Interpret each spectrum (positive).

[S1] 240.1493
strong (>30%): 240.150 [C15H18N3+ precursor]
medium (5-30%): 223.123 [C15H15N2+ (NH3 lost)] 133.076 [C8H9N2+ from *C(N)=Nc1ccccc1C] 108.081 [C7H10N+ from *Nc1ccccc1C]
weak (<5%): 231.967 222.222 222.186 219.167 169.076 [C11H9N2+ (C4H9N lost)] 134.060 120.081 112.112 [C7H14N+] 106.065 [C7H8N+ from *Nc1ccccc1C] 95.086 [C7H11+] 86.096 [C5H12N+] 72.081 [C4H10N+] 70.065 [C4H8N+]
What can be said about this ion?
[M+H]+ of C15H17N3: Ditolylguanidine, Cc1ccccc1N=C(N)Nc1ccccc1C. Class: Benzene and substituted derivatives. RT 3.2 min.
Ranked candidates for C15H17N3 [M+H]+: 0.92 Ditolylguanidine, Cc1ccccc1N=C(N)Nc1ccccc1C | 0.08 something else

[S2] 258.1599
strong (>30%): 159.092 [C10H11N2+ (C5H9NO lost)] 72.081 [C4H10N+]
medium (5-30%): 258.159 [C15H20N3O+ precursor] 240.173 213.137 158.976 148.111 [C10H14N+] 146.096 [C10H12N+] 144.081 [C10H10N+] 132.081 [C9H10N+] 127.086 [C6H11N2O+] 70.065 [C4H8N+]
weak (<5%): 241.133 240.149 230.083 210.118 200.142 199.084 187.086 [C11H11N2O+ (C4H9N lost)] 169.074 158.083 130.065 127.049 127.031 120.080 [C8H10N+] 105.069 [C8H9+] 99.091 [C5H11N2+] 86.096 [C5H12N+] 81.070 55.054
Best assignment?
Likely formula C15H19N3O ([M+H]+, ion C15H20N3O+). RT 3.2 min.
Ranked candidates for C15H19N3O [M+H]+: 0.40 2-amino-3-(1H-indol-3-yl)-1-pyrrolidin-1-ylpropan-1-one, NC(Cc1c[nH]c2ccccc12)C(=O)N1CCCC1 | 0.60 something else

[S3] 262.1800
strong (>30%): 262.180 [C16H24NO2+ precursor] 152.107 [C9H14NO+]
weak (<5%): 244.206 244.169 [C16H22NO+ (H2O lost)] 134.096 [C9H12N+] 131.086 120.081 117.070
Best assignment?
Composition C16H24NO2+; not identified further. RT 3.2 min.

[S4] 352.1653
strong (>30%): 335.138 [C20H19N2O3+ (NH3 lost)] 159.091 [C10H11N2+ tryptophan immonium] 144.081 [C10H10N+] 130.065 [C9H8N+ indolylmethyl (quinolinium)]
medium (5-30%): 170.060 [C11H8NO+] 146.060 [C9H8NO+] 132.081 [C9H10N+ from *Cc1c[nH]c2ccccc12] 120.081 [C8H10N+ phenylalanine immonium]
weak (<5%): 307.144 [C19H19N2O2+ (CH3NO lost)] 160.075 [C10H10NO+]
Identity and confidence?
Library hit: Trp-Phe; C20H21N3O3; [M+H]+; NC(Cc1c[nH]c2ccccc12)C(=O)NC(Cc1ccccc1)C(=O)O. Stereochemistry is not determined. RT 3.2 min.

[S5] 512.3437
strong (>30%): 284.196 [C14H26N3O3+] 171.112 [C8H15N2O2+] 143.118 [C7H15N2O+] 116.070 [C5H10NO2+] 86.096 [C5H12N+]
medium (5-30%): 397.280 [C20H37N4O4+] 369.286 [C19H37N4O3+] 239.175 [C13H23N2O2+] 229.154 [C11H21N2O3+] 227.175 [C12H23N2O2+] 199.180 [C11H23N2O+] 72.081 [C4H10N+] 70.065 [C4H8N+]
weak (<5%): 354.238 298.211 211.180 185.128 [C9H17N2O2+] 173.092 157.133 129.102 120.081 110.071 84.081
What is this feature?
Likely formula C25H45N5O6 ([M+H]+, ion C25H46N5O6+). RT 3.2 min.

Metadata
Source given for the study: environmental samples
Acquired on: Q Exactive
Method: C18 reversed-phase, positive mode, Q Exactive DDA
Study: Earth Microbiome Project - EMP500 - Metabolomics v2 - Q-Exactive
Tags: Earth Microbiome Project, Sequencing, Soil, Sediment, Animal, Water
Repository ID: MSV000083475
